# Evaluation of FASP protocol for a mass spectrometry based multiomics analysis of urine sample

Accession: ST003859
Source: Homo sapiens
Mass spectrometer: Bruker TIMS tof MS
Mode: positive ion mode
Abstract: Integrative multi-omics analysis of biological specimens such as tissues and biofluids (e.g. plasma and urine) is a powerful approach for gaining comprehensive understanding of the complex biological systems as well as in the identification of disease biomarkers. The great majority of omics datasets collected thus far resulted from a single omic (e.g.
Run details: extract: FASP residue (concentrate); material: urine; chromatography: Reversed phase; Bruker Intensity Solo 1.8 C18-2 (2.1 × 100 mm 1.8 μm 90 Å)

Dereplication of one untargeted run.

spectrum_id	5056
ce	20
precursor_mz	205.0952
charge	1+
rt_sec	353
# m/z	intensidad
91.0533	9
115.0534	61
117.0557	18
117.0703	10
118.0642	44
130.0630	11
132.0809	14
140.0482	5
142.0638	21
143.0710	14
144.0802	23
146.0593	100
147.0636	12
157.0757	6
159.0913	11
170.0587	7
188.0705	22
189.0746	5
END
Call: C11H12N2O2, seen as [M+H]+. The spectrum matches Tryptophan, NC(Cc1c[nH]c2ccccc12)C(=O)O (MSI level 2).
Peaks:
91.0533 = C7H7+
115.0534 = C9H7+ (loss of C2H6N2O2)
118.0642 = C8H8N+ (loss of C3H5NO2)
142.0638 = C10H8N+ (loss of CH5NO2)
143.0710 = C10H9N+•
144.0802 = C10H10N+ (loss of CH3NO2)
146.0593 = C9H8NO+ (loss of C2H5NO)
159.0913 = C10H11N2+ tryptophan immonium
170.0587 = C11H8NO+ (loss of H2O + NH3)

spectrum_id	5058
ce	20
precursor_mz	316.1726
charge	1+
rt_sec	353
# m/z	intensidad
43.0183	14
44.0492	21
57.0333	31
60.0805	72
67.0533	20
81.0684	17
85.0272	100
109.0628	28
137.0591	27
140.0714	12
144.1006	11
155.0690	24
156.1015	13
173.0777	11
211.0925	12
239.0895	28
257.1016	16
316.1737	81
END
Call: CAR 8:2;O2, C15H25NO6, [M+H]+; acylcarnitine by its class-specific fragments.
Peaks:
43.0183 = C2H3O+
44.0492 = C2H6N+
57.0333 = C3H5O+
60.0805 = C3H10N+
67.0533 = C5H7+
81.0684 = C6H9+
85.0272 = C4H5O2+
137.0591 = C8H9O2+
144.1006 = C7H14NO2+
155.0690 = C8H11O3+
156.1015 = C8H14NO2+
239.0895 = C12H15O5+ (loss of C3H11NO)
316.1737 = C15H26NO6+ precursor

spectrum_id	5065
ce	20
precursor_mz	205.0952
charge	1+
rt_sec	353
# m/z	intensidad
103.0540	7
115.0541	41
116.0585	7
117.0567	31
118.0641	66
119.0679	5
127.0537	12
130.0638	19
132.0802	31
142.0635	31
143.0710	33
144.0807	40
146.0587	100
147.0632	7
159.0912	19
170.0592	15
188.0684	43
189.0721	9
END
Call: Neutral formula C11H12N2O2 ([M+H]+); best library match Tryptophan, SMILES NC(Cc1c[nH]c2ccccc12)C(=O)O.
Peaks:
115.0541 = C9H7+ (loss of C2H6N2O2)
117.0567 = C8H7N+•
118.0641 = C8H8N+ (loss of C3H5NO2)
127.0537 = C10H7+ (loss of CH6N2O2)
130.0638 = C9H8N+ indolylmethyl (quinolinium)
132.0802 = C9H10N+ (loss of C2H3NO2)
142.0635 = C10H8N+ (loss of CH5NO2)
143.0710 = C10H9N+•
144.0807 = C10H10N+ (loss of CH3NO2)
146.0587 = C9H8NO+ (loss of C2H5NO)
159.0912 = C10H11N2+ tryptophan immonium
170.0592 = C11H8NO+ (loss of H2O + NH3)
188.0684 = C11H10NO2+ (loss of NH3)

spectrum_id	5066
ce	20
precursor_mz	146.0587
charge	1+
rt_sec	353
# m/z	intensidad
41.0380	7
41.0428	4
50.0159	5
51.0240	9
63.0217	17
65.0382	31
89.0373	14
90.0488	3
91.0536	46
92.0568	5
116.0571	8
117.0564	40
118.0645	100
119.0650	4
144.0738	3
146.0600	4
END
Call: The ion is C9H8NO+. Possibly formed in the source.
Peaks:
41.0380 = C3H5+
63.0217 = C5H3+ (loss of C4H5NO)
65.0382 = C5H5+ (loss of C4H3NO)
89.0373 = C7H5+ (loss of C2H3NO)
91.0536 = C7H7+ (loss of C2HNO)
117.0564 = C8H7N+•
118.0645 = C8H8N+ (loss of CO)
146.0600 = C9H8NO+ precursor

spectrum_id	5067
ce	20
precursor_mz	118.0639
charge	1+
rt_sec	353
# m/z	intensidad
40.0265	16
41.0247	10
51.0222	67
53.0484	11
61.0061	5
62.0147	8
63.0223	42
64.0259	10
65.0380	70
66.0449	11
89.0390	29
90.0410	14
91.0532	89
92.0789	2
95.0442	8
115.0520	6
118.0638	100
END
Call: The ion is C8H8N+. Possibly formed in the source.
Peaks:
51.0222 = C4H3+ (loss of C4H5N)
63.0223 = C5H3+ (loss of C3H5N)
65.0380 = C5H5+ (loss of C3H3N)
91.0532 = C7H7+ (loss of HCN)
118.0638 = C8H8N+ precursor

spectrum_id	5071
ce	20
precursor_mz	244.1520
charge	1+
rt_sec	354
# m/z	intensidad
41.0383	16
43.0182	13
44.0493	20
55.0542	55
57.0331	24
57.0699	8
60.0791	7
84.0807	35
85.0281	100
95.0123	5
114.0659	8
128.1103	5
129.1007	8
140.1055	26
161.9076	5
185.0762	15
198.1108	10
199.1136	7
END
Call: The ion is C12H22NO4+.
Peaks:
41.0383 = C3H5+
43.0182 = C2H3O+
44.0493 = C2H6N+
55.0542 = C4H7+
57.0331 = C3H5O+
57.0699 = C4H9+
84.0807 = C5H10N+
85.0281 = C4H5O2+
95.0123 = C5H3O2+
140.1055 = C8H14NO+
198.1108 = C10H16NO3+ (loss of C2H6O)

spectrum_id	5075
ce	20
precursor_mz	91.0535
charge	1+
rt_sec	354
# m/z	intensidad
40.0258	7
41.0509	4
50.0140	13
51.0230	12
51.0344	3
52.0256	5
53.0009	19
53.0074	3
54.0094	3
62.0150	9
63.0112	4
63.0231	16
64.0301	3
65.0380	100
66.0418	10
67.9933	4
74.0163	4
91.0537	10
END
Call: The ion is C7H7+. Possibly formed in the source.
Peaks:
50.0140 = C4H2+•
51.0230 = C4H3+ (loss of C3H4)
63.0231 = C5H3+ (loss of C2H4)
65.0380 = C5H5+ (loss of C2H2)
91.0537 = C7H7+ precursor

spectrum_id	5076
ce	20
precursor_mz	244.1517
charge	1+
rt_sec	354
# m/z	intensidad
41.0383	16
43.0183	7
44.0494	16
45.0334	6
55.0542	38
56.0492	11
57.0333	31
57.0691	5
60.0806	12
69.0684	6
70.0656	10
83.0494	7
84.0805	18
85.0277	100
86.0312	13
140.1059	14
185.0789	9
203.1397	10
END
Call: [M+H]+ of CAR 5:1, C12H21NO4 (rule-based lipid annotation).
Peaks:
41.0383 = C3H5+
43.0183 = C2H3O+
44.0494 = C2H6N+
45.0334 = C2H5O+
55.0542 = C4H7+
56.0492 = C3H6N+
57.0333 = C3H5O+
57.0691 = C4H9+
60.0806 = C3H10N+
69.0684 = C5H9+
70.0656 = C4H8N+
83.0494 = C5H7O+
84.0805 = C5H10N+
85.0277 = C4H5O2+
140.1059 = C8H14NO+
185.0789 = C9H13O4+ (loss of C3H9N)

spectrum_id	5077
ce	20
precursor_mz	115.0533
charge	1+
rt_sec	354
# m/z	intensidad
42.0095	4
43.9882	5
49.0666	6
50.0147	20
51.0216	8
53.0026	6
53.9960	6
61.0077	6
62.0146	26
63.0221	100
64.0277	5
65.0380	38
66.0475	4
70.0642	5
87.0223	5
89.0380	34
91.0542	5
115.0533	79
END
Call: The ion is C9H7+.
Peaks:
50.0147 = C4H2+•
51.0216 = C4H3+ (loss of C5H4)
63.0221 = C5H3+ (loss of C4H4)
65.0380 = C5H5+ (loss of C4H2)
89.0380 = C7H5+ (loss of C2H2)
115.0533 = C9H7+ precursor

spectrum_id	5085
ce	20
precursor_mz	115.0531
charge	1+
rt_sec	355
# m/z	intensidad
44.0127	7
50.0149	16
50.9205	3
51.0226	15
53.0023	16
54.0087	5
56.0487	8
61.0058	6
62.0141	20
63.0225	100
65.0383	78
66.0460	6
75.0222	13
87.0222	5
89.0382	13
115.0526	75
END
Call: The ion is C9H7+.
Peaks:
50.0149 = C4H2+•
51.0226 = C4H3+ (loss of C5H4)
63.0225 = C5H3+ (loss of C4H4)
65.0383 = C5H5+ (loss of C4H2)
89.0382 = C7H5+ (loss of C2H2)
115.0526 = C9H7+ precursor

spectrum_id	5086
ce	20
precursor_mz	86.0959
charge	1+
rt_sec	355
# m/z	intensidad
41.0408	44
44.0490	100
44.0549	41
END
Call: The ion is C5H12N+. Possibly formed in the source.
Peaks:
44.0490 = C2H6N+ (loss of C3H6)

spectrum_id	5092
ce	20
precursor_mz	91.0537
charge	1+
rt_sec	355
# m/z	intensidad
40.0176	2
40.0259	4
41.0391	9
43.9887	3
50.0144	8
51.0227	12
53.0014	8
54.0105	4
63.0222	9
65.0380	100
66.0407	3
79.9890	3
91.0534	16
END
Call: The ion is C7H7+.
Peaks:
41.0391 = C3H5+ (loss of C4H2)
51.0227 = C4H3+ (loss of C3H4)
63.0222 = C5H3+ (loss of C2H4)
65.0380 = C5H5+ (loss of C2H2)
91.0534 = C7H7+ precursor

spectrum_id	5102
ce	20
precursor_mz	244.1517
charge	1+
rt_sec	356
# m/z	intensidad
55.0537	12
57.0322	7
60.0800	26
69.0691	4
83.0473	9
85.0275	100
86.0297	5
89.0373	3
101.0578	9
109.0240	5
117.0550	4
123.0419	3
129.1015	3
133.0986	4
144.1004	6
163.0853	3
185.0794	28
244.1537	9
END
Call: acylcarnitine; CAR 5:1; C12H21NO4; [M+H]+.
Peaks:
55.0537 = C4H7+
57.0322 = C3H5O+
60.0800 = C3H10N+
69.0691 = C5H9+
85.0275 = C4H5O2+
144.1004 = C7H14NO2+
185.0794 = C9H13O4+ (loss of C3H9N)
244.1537 = C12H22NO4+ precursor

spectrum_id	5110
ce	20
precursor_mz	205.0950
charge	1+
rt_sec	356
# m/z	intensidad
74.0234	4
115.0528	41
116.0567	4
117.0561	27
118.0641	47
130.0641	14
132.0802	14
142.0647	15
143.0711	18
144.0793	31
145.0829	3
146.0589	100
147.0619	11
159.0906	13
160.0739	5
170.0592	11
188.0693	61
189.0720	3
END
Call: The ion is C11H13N2O2+.
Peaks:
115.0528 = C9H7+ (loss of C2H6N2O2)
117.0561 = C8H7N+•
118.0641 = C8H8N+ (loss of C3H5NO2)
130.0641 = C9H8N+ (loss of C2H5NO2)
132.0802 = C9H10N+ (loss of C2H3NO2)
142.0647 = C10H8N+ (loss of CH5NO2)
143.0711 = C10H9N+•
144.0793 = C10H10N+ (loss of CH3NO2)
146.0589 = C9H8NO+ (loss of C2H5NO)
159.0906 = C10H11N2+ (loss of CH2O2)
160.0739 = C10H10NO+ (loss of CH3NO)
170.0592 = C11H8NO+ (loss of H2O + NH3)
188.0693 = C11H10NO2+ (loss of NH3)

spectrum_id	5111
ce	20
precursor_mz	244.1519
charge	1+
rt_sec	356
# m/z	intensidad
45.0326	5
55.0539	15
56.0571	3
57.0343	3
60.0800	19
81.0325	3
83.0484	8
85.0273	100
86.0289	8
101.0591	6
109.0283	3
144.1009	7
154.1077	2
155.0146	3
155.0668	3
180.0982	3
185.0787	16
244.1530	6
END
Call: acylcarnitine; CAR 5:1; C12H21NO4; [M+H]+.
Peaks:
45.0326 = C2H5O+
55.0539 = C4H7+
60.0800 = C3H10N+
83.0484 = C5H7O+
85.0273 = C4H5O2+
101.0591 = C5H9O2+
144.1009 = C7H14NO2+
185.0787 = C9H13O4+ (loss of C3H9N)
244.1530 = C12H22NO4+ precursor

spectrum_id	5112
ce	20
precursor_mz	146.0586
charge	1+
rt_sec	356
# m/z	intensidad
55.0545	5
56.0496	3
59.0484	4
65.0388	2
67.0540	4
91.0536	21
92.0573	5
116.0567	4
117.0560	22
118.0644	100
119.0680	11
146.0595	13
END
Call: The ion is C9H8NO+. Possibly formed in the source.
Peaks:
91.0536 = C7H7+ (loss of C2HNO)
117.0560 = C8H7N+•
118.0644 = C8H8N+ (loss of CO)
146.0595 = C9H8NO+ precursor

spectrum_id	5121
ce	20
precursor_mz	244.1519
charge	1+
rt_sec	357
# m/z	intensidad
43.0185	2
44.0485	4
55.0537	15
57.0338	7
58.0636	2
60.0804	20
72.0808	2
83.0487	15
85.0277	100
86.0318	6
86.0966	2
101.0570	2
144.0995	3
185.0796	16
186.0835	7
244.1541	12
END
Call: [M+H]+ of CAR 5:1, C12H21NO4 (rule-based lipid annotation).
Peaks:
55.0537 = C4H7+
57.0338 = C3H5O+
60.0804 = C3H10N+
83.0487 = C5H7O+
85.0277 = C4H5O2+
185.0796 = C9H13O4+ (loss of C3H9N)
244.1541 = C12H22NO4+ precursor

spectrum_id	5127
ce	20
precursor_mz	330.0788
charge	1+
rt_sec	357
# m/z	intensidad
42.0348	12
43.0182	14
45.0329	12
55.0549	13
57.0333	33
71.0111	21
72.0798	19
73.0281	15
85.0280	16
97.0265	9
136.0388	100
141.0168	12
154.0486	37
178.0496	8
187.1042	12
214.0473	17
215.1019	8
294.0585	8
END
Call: Likely formula C13H15NO9 ([M+H]+, ion C13H16NO9+).
Peaks:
43.0182 = C2H3O+
45.0329 = C2H5O+
57.0333 = C3H5O+
72.0798 = C4H10N+
73.0281 = C3H5O2+
85.0280 = C4H5O2+
136.0388 = C7H6NO2+
141.0168 = C6H5O4+
154.0486 = C7H8NO3+
294.0585 = C13H12NO7+ (loss of 2 H2O)

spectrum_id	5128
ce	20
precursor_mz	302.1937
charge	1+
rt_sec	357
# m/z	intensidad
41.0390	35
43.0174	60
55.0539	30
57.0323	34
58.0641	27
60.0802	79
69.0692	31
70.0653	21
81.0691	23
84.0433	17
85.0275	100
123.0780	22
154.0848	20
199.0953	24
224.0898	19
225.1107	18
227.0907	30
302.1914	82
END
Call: Level 3: CAR 8:1;O | C15H27NO5 | [M+H]+.
Peaks:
41.0390 = C3H5+
43.0174 = C2H3O+
55.0539 = C4H7+
57.0323 = C3H5O+
58.0641 = C3H8N+
60.0802 = C3H10N+
69.0692 = C5H9+
70.0653 = C4H8N+
81.0691 = C6H9+
84.0433 = C4H6NO+
85.0275 = C4H5O2+
154.0848 = C8H12NO2+
199.0953 = C10H15O4+
225.1107 = C12H17O4+ (loss of C3H11NO)
302.1914 = C15H28NO5+ precursor

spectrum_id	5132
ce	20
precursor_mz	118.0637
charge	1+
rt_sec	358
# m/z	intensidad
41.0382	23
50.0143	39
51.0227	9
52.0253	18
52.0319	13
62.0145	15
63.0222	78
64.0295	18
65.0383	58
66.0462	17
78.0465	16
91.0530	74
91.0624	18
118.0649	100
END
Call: The ion is C8H8N+. Possibly formed in the source.
Peaks:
41.0382 = C3H5+ (loss of C5H3N)
50.0143 = C4H2+•
51.0227 = C4H3+ (loss of C4H5N)
63.0222 = C5H3+ (loss of C3H5N)
64.0295 = C5H4+•
65.0383 = C5H5+ (loss of C3H3N)
78.0465 = C6H6+•
91.0530 = C7H7+ (loss of HCN)
118.0649 = C8H8N+ precursor

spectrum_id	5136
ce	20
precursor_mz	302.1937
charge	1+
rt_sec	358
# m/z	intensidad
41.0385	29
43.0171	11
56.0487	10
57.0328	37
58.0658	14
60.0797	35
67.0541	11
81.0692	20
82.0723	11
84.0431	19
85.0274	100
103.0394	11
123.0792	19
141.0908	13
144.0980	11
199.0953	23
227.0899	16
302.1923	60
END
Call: Fragments are those of a acylcarnitine. Mass fits CAR 8:1;O, C15H27NO5, as [M+H]+. The places of the oxygens and of any double bond are not determined.
Peaks:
41.0385 = C3H5+
43.0171 = C2H3O+
56.0487 = C3H6N+
57.0328 = C3H5O+
60.0797 = C3H10N+
67.0541 = C5H7+
81.0692 = C6H9+
84.0431 = C4H6NO+
85.0274 = C4H5O2+
123.0792 = C8H11O+
141.0908 = C8H13O2+
199.0953 = C10H15O4+
302.1923 = C15H28NO5+ precursor

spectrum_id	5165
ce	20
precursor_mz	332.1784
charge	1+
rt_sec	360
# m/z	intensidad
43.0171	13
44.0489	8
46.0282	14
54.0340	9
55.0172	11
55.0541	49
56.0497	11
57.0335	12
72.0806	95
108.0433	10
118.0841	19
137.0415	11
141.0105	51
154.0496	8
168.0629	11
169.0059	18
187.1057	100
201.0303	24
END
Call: Likely formula C14H25N3O6 ([M+H]+, ion C14H26N3O6+).
Peaks:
43.0171 = C2H3O+
44.0489 = C2H6N+
46.0282 = CH4NO+
54.0340 = C3H4N+
55.0172 = C3H3O+
55.0541 = C4H7+
56.0497 = C3H6N+
57.0335 = C3H5O+
72.0806 = C4H10N+
108.0433 = C6H6NO+
154.0496 = C7H8NO3+
187.1057 = C8H15N2O3+

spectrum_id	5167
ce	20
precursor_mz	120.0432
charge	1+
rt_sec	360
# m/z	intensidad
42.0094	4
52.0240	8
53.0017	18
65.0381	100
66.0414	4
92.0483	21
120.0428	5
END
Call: The ion is C7H6NO+.
Peaks:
53.0017 = C3HO+ (loss of C4H5N)
65.0381 = C5H5+ (loss of C2HNO)
92.0483 = C6H6N+ (loss of CO)
120.0428 = C7H6NO+ precursor

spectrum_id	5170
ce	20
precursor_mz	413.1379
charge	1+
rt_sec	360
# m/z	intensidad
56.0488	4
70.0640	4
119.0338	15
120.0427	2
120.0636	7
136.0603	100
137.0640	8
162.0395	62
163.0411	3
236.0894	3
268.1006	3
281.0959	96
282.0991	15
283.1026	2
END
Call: Level 3: C15H20N6O8 | [M+H]+ | N6-Threonylcarbamoyladenosine or isomer | n1cn(C2OC(CO)C(O)C2O)c2ncnc(NC(=O)NC(C(=O)O)C(C)O)c12.
Peaks:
281.0959 = C9H17N2O8+

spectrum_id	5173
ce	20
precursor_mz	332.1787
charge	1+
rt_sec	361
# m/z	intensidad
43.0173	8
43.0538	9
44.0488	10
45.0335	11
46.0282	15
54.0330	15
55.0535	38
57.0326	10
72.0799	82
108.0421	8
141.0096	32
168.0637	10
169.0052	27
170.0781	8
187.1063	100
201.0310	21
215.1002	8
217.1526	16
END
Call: Likely formula C14H25N3O6 ([M+H]+, ion C14H26N3O6+).
Peaks:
43.0173 = C2H3O+
43.0538 = C3H7+
44.0488 = C2H6N+
45.0335 = C2H5O+
46.0282 = CH4NO+
54.0330 = C3H4N+
55.0535 = C4H7+
57.0326 = C3H5O+
72.0799 = C4H10N+
168.0637 = C8H10NO3+
187.1063 = C8H15N2O3+
215.1002 = C9H15N2O4+
217.1526 = C10H21N2O3+

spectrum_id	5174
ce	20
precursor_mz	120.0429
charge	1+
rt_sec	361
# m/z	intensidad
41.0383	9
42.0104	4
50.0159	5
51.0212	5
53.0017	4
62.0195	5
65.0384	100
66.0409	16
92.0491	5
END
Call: The ion is C7H6NO+.
Peaks:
53.0017 = C3HO+ (loss of C4H5N)
65.0384 = C5H5+ (loss of C2HNO)
92.0491 = C6H6N+ (loss of CO)

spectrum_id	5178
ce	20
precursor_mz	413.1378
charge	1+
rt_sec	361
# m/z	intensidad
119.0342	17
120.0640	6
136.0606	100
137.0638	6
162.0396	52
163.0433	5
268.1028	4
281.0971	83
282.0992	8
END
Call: C15H20N6O8, [M+H]+: N6-Threonylcarbamoyladenosine or an isomer (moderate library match). c1nc(NC(=O)NC(C(=O)O)C(C)O)c2ncn(C3OC(CO)C(O)C3O)c2n1.
Peaks:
119.0342 = C5H3N4+
120.0640 = C4H10NO3+
136.0606 = C5H6N5+
162.0396 = C6H4N5O+
281.0971 = C10H13N6O4+

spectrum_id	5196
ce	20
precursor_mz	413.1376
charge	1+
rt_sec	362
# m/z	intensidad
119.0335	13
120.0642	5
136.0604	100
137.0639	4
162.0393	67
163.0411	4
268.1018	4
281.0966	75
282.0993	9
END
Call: Putatively N6-Threonylcarbamoyladenosine (C15H20N6O8, [M+H]+): CC(O)C(NC(=O)Nc1ncnc2c1ncn2C1OC(CO)C(O)C1O)C(=O)O.
Peaks:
120.0642 = C4H10NO3+
281.0966 = C10H13N6O4+

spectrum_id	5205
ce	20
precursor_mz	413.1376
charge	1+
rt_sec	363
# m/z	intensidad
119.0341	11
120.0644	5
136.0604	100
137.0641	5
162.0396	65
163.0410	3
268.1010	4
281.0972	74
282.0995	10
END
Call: N6-Threonylcarbamoyladenosine, C15H20N6O8, [M+H]+, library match (level 2). SMILES CC(O)C(NC(=O)Nc1ncnc2c1ncn2C1OC(CO)C(O)C1O)C(=O)O.
Peaks:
119.0341 = C5H3N4+
120.0644 = C4H10NO3+
162.0396 = C6H4N5O+
281.0972 = C10H13N6O4+
